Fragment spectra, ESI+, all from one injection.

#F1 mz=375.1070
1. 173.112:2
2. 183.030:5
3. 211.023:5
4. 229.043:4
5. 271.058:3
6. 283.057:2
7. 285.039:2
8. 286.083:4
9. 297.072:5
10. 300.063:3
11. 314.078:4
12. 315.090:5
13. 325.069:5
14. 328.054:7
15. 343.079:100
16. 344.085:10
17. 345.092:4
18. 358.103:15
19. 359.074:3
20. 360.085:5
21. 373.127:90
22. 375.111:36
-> C19H19O8+; most likely C19H18O8 as [M+H]+. No structure assigned. (p = 0.95). Retention time: 5.7 min.
Peaks: 183.030 C8H7O5+ | 211.023 C9H7O6+ | 297.072 C17H13O5+ loss of C2H6O3 | 325.069 C18H13O6+ loss of CH6O2 | 343.079 C18H15O7+ loss of CH4O | 345.092 C18H17O7+ loss of CH2O | 375.111 C19H19O8+ (precursor)

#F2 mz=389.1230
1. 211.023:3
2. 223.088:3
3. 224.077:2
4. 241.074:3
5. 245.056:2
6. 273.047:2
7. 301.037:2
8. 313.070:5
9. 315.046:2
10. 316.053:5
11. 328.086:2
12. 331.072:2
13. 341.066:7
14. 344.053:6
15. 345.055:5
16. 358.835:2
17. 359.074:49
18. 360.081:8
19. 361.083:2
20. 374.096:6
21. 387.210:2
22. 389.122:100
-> C20H21O8+; most likely C20H20O8 as [M+H]+. No structure assigned. Likely class: Flavonoids. (p = 0.94). Retention time: 4.6 min.
Peaks: 211.023 C9H7O6+ | 313.070 C17H13O6+ loss of C3H8O2 | 315.046 C16H11O7+ loss of C4H10O | 341.066 C18H13O7+ loss of C2H8O | 359.074 C18H15O8+ loss of C2H6 | 389.122 C20H21O8+ (precursor)

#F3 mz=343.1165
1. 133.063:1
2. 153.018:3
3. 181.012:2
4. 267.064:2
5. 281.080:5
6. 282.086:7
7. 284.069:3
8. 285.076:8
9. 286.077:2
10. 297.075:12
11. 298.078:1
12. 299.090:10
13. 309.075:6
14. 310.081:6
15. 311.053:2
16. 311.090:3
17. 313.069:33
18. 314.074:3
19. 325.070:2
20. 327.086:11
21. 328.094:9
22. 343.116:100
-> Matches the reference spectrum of Scutellarein tetramethyl ether. Formula C19H18O6, ion [M+H]+, structure COc1ccc(-c2cc(=O)c3c(OC)c(OC)c(OC)cc3o2)cc1. Retention time: 5.3 min.
Peaks: 133.063 C9H9O+ | 153.018 C7H5O4+ | 181.012 C8H5O5+ | 267.064 C16H11O4+ loss of C3H8O2 | 281.080 C17H13O4+ loss of C2H6O2 | 285.076 C16H13O5+ loss of C3H6O | 297.075 C17H13O5+ loss of C2H6O | 299.090 C17H15O5+ loss of C2H4O | 309.075 C18H13O5+ loss of CH6O | 311.090 C18H15O5+ loss of CH4O | 313.069 C17H13O6+ loss of C2H6 | 327.086 C18H15O6+ loss of CH4 | 343.116 C19H19O6+ (precursor)

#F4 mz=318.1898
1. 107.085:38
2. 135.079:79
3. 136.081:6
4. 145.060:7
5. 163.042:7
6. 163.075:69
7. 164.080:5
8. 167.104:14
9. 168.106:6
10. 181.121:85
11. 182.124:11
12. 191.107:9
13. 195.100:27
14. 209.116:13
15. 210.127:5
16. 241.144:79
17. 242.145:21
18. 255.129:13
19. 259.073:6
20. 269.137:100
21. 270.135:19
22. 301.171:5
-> C15H28NO6+; most likely C15H24O6 as [M+NH4]+. No structure assigned. (p = 0.94). Retention time: 5.8 min.
Peaks: 107.085 C8H11+ | 135.079 C9H11O+ | 163.075 C10H11O2+ | 181.121 C11H17O2+ | 191.107 C12H15O2+ | 209.116 C12H17O3+ | 241.144 C13H21O4+ loss of C2H7NO2 | 269.137 C14H21O5+ loss of CH7NO | 270.135 C13H20NO5+ loss of C2H8O

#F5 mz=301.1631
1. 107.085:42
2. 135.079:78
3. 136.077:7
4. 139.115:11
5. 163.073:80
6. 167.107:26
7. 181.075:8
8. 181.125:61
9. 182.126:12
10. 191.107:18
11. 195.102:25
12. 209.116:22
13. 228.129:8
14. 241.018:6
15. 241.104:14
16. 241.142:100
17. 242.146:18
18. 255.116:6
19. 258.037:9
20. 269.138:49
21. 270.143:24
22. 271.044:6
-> C15H25O6+; most likely C15H24O6 as [M+H]+. No structure assigned. (p = 0.95). Retention time: 5.8 min.
Peaks: 107.085 C8H11+ | 135.079 C9H11O+ | 163.073 C10H11O2+ | 167.107 C10H15O2+ | 191.107 C12H15O2+ | 195.102 C11H15O3+ | 209.116 C12H17O3+ loss of C3H8O3 | 241.104 C12H17O5+ loss of C3H8O | 241.142 C13H21O4+ loss of C2H4O2 | 269.138 C14H21O5+ loss of CH4O

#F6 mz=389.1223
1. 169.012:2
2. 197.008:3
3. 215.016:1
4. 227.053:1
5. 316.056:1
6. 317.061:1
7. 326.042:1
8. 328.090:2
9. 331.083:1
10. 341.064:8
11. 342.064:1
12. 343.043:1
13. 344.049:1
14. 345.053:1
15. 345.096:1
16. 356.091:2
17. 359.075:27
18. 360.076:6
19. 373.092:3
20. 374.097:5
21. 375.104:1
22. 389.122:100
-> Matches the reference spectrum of 5-Demethylnobiletin. Formula C20H20O8, ion [M+H]+, structure c1(-c2ccc(OC)c(OC)c2)cc(=O)c2c(O)c(OC)c(OC)c(OC)c2o1. Retention time: 6.0 min.
Peaks: 169.012 C7H5O5+ | 197.008 C8H5O6+ | 215.016 C8H7O7+ | 227.053 C10H11O6+ | 331.083 C17H15O7+ loss of C3H6O | 341.064 C18H13O7+ loss of C2H8O | 345.096 C18H17O7+ loss of C2H4O | 359.075 C18H15O8+ loss of C2H6 | 373.092 C19H17O8+ loss of CH4 | 389.122 C20H21O8+ (precursor)

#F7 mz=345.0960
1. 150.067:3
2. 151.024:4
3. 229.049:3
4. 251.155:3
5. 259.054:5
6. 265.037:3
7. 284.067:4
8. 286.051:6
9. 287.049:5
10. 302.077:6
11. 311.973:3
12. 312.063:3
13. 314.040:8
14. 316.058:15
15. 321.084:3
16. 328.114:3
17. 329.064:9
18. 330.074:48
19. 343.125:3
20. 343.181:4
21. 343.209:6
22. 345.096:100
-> C18H17O7+; most likely C18H16O7 as [M+H]+. No structure assigned. Likely class: Flavonoids. (p = 0.91). Retention time: 5.1 min.
Peaks: 151.024 C4H7O6+ | 229.049 C13H9O4+ | 329.064 C17H13O7+ loss of CH4 | 345.096 C18H17O7+ (precursor)

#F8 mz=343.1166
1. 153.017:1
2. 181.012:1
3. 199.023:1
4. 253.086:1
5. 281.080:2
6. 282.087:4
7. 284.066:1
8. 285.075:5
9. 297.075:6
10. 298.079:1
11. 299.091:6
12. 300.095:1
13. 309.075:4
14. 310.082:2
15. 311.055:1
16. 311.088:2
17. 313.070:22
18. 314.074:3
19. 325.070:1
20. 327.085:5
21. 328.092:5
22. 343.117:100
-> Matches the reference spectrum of Scutellarein tetramethyl ether. Formula C19H18O6, ion [M+H]+, structure COc1ccc(-c2cc(=O)c3c(OC)c(OC)c(OC)cc3o2)cc1. Retention time: 5.3 min.
Peaks: 153.017 C7H5O4+ | 181.012 C8H5O5+ | 199.023 C8H7O6+ | 253.086 C16H13O3+ loss of C3H6O3 | 281.080 C17H13O4+ loss of C2H6O2 | 285.075 C16H13O5+ loss of C3H6O | 297.075 C17H13O5+ loss of C2H6O | 299.091 C17H15O5+ loss of C2H4O | 309.075 C18H13O5+ loss of CH6O | 311.088 C18H15O5+ loss of CH4O | 313.070 C17H13O6+ loss of C2H6 | 327.085 C18H15O6+ loss of CH4 | 343.117 C19H19O6+ (precursor)

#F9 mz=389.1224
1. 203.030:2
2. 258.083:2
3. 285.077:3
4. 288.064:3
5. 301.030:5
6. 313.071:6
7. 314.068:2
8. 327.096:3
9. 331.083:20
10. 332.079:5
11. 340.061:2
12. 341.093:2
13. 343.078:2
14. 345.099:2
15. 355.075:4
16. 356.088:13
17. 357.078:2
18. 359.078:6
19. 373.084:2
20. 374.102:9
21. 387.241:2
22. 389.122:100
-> [M+H]+ of C20H20O8: Artemetin, COc1ccc(-c2oc3cc(OC)c(OC)c(O)c3c(=O)c2OC)cc1OC, or an isomer much like it. Likely class: Flavonoids. (p = 0.95). Retention time: 5.3 min.
Peaks: 285.077 C16H13O5+ | 301.030 C15H9O7+ loss of C5H12O | 313.071 C17H13O6+ loss of C3H8O2 | 331.083 C17H15O7+ loss of C3H6O | 343.078 C18H15O7+ loss of C2H6O | 345.099 C18H17O7+ loss of C2H4O | 359.078 C18H15O8+ loss of C2H6 | 389.122 C20H21O8+ (precursor)
Possible structures for C20H20O8 [M+H]+ (probability): 0.21 Artemetin, COc1ccc(-c2oc3cc(OC)c(OC)c(O)c3c(=O)c2OC)cc1OC | 0.79 other

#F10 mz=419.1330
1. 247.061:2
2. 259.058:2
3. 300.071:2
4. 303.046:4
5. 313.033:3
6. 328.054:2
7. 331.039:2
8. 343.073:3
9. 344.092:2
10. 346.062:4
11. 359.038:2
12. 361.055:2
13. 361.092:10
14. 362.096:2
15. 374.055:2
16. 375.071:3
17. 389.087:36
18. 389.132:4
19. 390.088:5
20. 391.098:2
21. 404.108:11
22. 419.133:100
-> C21H23O9+; most likely C21H22O9 as [M+H]+. No structure assigned. Likely class: Flavonoids. (p = 0.97). Retention time: 5.7 min.
Peaks: 247.061 C13H11O5+ | 259.058 C14H11O5+ | 361.055 C17H13O9+ loss of C4H10 | 361.092 C18H17O8+ loss of C3H6O | 375.071 C18H15O9+ loss of C3H8 | 389.087 C19H17O9+ loss of C2H6 | 391.098 C19H19O9+ loss of C2H4 | 419.133 C21H23O9+ (precursor)

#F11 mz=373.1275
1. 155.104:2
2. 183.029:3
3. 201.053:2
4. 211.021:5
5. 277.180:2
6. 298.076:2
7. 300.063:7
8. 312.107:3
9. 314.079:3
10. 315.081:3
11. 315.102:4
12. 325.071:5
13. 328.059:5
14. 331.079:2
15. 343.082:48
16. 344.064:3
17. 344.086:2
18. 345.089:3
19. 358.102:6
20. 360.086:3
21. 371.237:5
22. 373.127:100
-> C20H21O7+; most likely C20H20O7 as [M+H]+. No structure assigned. Likely class: Flavonoids. (p = 0.99). Retention time: 5.7 min.
Peaks: 183.029 C8H7O5+ | 201.053 C12H9O3+ | 325.071 C18H13O6+ loss of C2H8O | 331.079 C17H15O7+ loss of C3H6 | 343.082 C18H15O7+ loss of C2H6 | 373.127 C20H21O7+ (precursor)
Possible structures for C20H20O7 [M+H]+ (probability): 0.26 Tangeritin, COc1ccc(-c2cc(=O)c3c(OC)c(OC)c(OC)c(OC)c3o2)cc1 | 0.04 Auranetin, COc1ccc(-c2oc3c(OC)c(OC)c(OC)cc3c(=O)c2OC)cc1 | 0.70 other

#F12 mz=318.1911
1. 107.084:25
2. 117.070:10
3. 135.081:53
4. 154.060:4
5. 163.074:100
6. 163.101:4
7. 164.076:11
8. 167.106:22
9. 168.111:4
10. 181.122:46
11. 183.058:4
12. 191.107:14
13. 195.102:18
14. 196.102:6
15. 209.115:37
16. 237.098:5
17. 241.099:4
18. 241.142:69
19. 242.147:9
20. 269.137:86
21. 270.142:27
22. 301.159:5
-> C15H28NO6+; most likely C15H24O6 as [M+NH4]+. No structure assigned. (p = 0.94). Retention time: 5.8 min.
Peaks: 107.084 C8H11+ | 117.070 C9H9+ | 135.081 C9H11O+ | 163.074 C10H11O2+ | 167.106 C10H15O2+ | 181.122 C11H17O2+ | 191.107 C12H15O2+ | 209.115 C12H17O3+ | 241.142 C13H21O4+ loss of C2H7NO2 | 269.137 C14H21O5+ loss of CH7NO

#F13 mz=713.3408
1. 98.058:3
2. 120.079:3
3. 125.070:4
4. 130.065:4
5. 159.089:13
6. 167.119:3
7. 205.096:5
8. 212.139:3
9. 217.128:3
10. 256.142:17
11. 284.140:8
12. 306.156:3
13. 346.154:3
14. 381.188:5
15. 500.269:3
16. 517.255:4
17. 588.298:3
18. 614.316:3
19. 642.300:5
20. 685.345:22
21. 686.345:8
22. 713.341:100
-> C37H45N8O7+; most likely C37H44N8O7 as [M+H]+. No structure assigned. Likely class: Carboxylic acids and derivatives. (p = 0.94). Retention time: 3.9 min.
Peaks: 120.079 C8H10N+ | 125.070 C6H9N2O+ | 130.065 C9H8N+ | 205.096 C11H13N2O2+ | 212.139 C10H18N3O2+ | 217.128 C8H17N4O3+ | 346.154 C21H20N3O2+ | 500.269 C34H34N3O+ | 642.300 C34H40N7O6+ loss of C3H5NO | 685.345 C36H45N8O6+ loss of CO | 713.341 C37H45N8O7+ (precursor)
Possible structures for C37H44N8O7 [M+H]+ (probability): 0.21 CC1NC(=O)CNC(=O)CNC(=O)C(Cc2ccccc2)NC(=O)C(Cc2c[nH]c3ccccc23)NC(=O)C2CCCN2C(=O)C2CCCN2C1=O (in silico) | 0.79 other

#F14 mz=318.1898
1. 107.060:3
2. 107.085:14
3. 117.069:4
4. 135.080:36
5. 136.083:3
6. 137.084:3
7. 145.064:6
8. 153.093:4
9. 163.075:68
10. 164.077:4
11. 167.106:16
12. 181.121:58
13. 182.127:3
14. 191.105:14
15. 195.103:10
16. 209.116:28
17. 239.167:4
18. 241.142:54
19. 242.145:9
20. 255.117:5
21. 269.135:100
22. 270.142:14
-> C15H28NO6+; most likely C15H24O6 as [M+NH4]+. No structure assigned. (p = 0.96). Retention time: 5.7 min.
Peaks: 107.085 C8H11+ | 135.080 C9H11O+ | 145.064 C10H9O+ | 163.075 C10H11O2+ | 167.106 C10H15O2+ | 181.121 C11H17O2+ | 191.105 C12H15O2+ | 209.116 C12H17O3+ | 241.142 C13H21O4+ loss of C2H7NO2 | 269.135 C14H21O5+ loss of CH7NO

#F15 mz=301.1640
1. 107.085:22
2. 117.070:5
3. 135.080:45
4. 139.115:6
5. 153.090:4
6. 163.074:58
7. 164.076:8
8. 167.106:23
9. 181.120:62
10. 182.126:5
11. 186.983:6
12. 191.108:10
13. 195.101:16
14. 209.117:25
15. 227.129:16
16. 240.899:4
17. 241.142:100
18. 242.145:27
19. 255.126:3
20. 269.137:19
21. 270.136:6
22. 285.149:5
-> C15H25O6+; most likely C15H24O6 as [M+H]+. No structure assigned. (p = 0.96). Retention time: 5.8 min.
Peaks: 107.085 C8H11+ | 117.070 C9H9+ | 135.080 C9H11O+ | 163.074 C10H11O2+ | 167.106 C10H15O2+ | 181.120 C11H17O2+ | 191.108 C12H15O2+ | 195.101 C11H15O3+ | 209.117 C12H17O3+ loss of C3H8O3 | 227.129 C12H19O4+ loss of C3H6O2 | 241.142 C13H21O4+ loss of C2H4O2 | 269.137 C14H21O5+ loss of CH4O

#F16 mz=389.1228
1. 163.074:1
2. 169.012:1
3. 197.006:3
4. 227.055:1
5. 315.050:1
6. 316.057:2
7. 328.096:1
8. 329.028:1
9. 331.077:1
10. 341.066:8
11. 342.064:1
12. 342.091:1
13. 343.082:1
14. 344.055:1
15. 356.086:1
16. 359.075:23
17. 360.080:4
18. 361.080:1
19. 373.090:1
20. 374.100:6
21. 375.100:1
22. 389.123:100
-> Neutral formula C20H20O8 ([M+H]+); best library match 5-Demethylnobiletin, SMILES c1(OC)c(OC)c(OC)c(O)c2c(=O)cc(-c3ccc(OC)c(OC)c3)oc12. (Phenylpropanoids and polyketides / Flavonoids). Retention time: 6.0 min.
Peaks: 163.074 C10H11O2+ | 169.012 C7H5O5+ | 197.006 C8H5O6+ | 227.055 C10H11O6+ | 331.077 C17H15O7+ loss of C3H6O | 341.066 C18H13O7+ loss of C2H8O | 343.082 C18H15O7+ loss of C2H6O | 359.075 C18H15O8+ loss of C2H6 | 373.090 C19H17O8+ loss of CH4 | 389.123 C20H21O8+ (precursor)

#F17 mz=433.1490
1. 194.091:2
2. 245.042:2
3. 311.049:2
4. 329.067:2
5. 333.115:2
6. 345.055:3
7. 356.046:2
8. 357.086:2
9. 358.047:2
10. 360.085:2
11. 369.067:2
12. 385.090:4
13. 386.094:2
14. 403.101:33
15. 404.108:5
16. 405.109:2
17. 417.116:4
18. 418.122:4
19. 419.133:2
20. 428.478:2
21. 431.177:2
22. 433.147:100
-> C22H25O9+; most likely C22H24O9 as [M+H]+. No structure assigned. Likely class: Flavonoids. (p = 0.90). Retention time: 5.5 min.
Peaks: 245.042 C13H9O5+ | 329.067 C17H13O7+ | 333.115 C14H21O9+ | 385.090 C20H17O8+ loss of C2H8O | 403.101 C20H19O9+ loss of C2H6 | 417.116 C21H21O9+ loss of CH4 | 419.133 C21H23O9+ loss of CH2 | 433.147 C22H25O9+ (precursor)
Possible structures for C22H24O9 [M+H]+ (probability): 0.21 Agecorynin C, COc1cc(OC)c(-c2cc(=O)c3c(OC)c(OC)c(OC)c(OC)c3o2)cc1OC | 0.03 Agehoustin B, COc1cc(-c2cc(=O)c3c(OC)c(OC)c(OC)cc3o2)c(OC)c(OC)c1OC | 0.76 other

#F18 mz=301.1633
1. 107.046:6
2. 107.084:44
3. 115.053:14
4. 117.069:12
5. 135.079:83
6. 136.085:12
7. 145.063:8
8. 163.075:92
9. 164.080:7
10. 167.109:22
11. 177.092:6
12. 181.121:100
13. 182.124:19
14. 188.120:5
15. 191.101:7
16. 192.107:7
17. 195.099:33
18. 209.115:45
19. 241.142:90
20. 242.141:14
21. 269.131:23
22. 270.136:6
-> C15H25O6+; most likely C15H24O6 as [M+H]+. No structure assigned. (p = 0.96). Retention time: 5.7 min.
Peaks: 107.084 C8H11+ | 115.053 C9H7+ | 117.069 C9H9+ | 135.079 C9H11O+ | 163.075 C10H11O2+ | 181.121 C11H17O2+ | 209.115 C12H17O3+ loss of C3H8O3 | 241.142 C13H21O4+ loss of C2H4O2

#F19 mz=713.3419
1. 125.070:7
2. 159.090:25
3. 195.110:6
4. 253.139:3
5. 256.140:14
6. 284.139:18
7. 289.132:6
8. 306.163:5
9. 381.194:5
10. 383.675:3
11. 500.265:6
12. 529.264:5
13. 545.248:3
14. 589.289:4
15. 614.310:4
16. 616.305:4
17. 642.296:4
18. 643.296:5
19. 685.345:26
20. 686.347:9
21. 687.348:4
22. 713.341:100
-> C37H45N8O7+; most likely C37H44N8O7 as [M+H]+. No structure assigned. Likely class: Carboxylic acids and derivatives. (p = 0.95). Retention time: 3.9 min.
Peaks: 125.070 C6H9N2O+ | 159.090 C10H11N2+ | 284.139 C16H18N3O2+ | 289.132 C19H17N2O+ | 306.163 C12H24N3O6+ | 614.310 C33H40N7O5+ loss of C4H5NO2 | 643.296 C33H39N8O6+ loss of C4H6O | 685.345 C36H45N8O6+ loss of CO | 713.341 C37H45N8O7+ (precursor)
Possible structures for C37H44N8O7 [M+H]+ (probability): 0.21 CC1NC(=O)CNC(=O)CNC(=O)C(Cc2ccccc2)NC(=O)C(Cc2c[nH]c3ccccc23)NC(=O)C2CCCN2C(=O)C2CCCN2C1=O (in silico) | 0.79 other

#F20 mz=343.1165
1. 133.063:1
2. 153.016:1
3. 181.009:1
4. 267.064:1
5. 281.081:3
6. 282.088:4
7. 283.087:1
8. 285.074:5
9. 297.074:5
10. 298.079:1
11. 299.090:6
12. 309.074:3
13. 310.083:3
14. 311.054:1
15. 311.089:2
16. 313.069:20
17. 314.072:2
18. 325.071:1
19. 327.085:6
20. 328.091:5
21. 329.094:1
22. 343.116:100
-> [M+H]+, C19H18O6, COc1ccc(-c2cc(=O)c3c(OC)c(OC)c(OC)cc3o2)cc1, Scutellarein tetramethyl ether [level 2]. Retention time: 5.3 min.
Peaks: 133.063 C9H9O+ | 153.016 C7H5O4+ | 267.064 C16H11O4+ loss of C3H8O2 | 281.081 C17H13O4+ loss of C2H6O2 | 285.074 C16H13O5+ loss of C3H6O | 297.074 C17H13O5+ loss of C2H6O | 299.090 C17H15O5+ loss of C2H4O | 309.074 C18H13O5+ loss of CH6O | 311.089 C18H15O5+ loss of CH4O | 313.069 C17H13O6+ loss of C2H6 | 327.085 C18H15O6+ loss of CH4 | 343.116 C19H19O6+ (precursor)

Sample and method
Sample origin: Citrus sinensis
MS platform: maXis 4G
Extract: ethanol (100%)
Material: leaf
Title: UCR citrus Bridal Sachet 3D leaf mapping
Keywords: citrus, orange, HLB, greening, leaf
Accession: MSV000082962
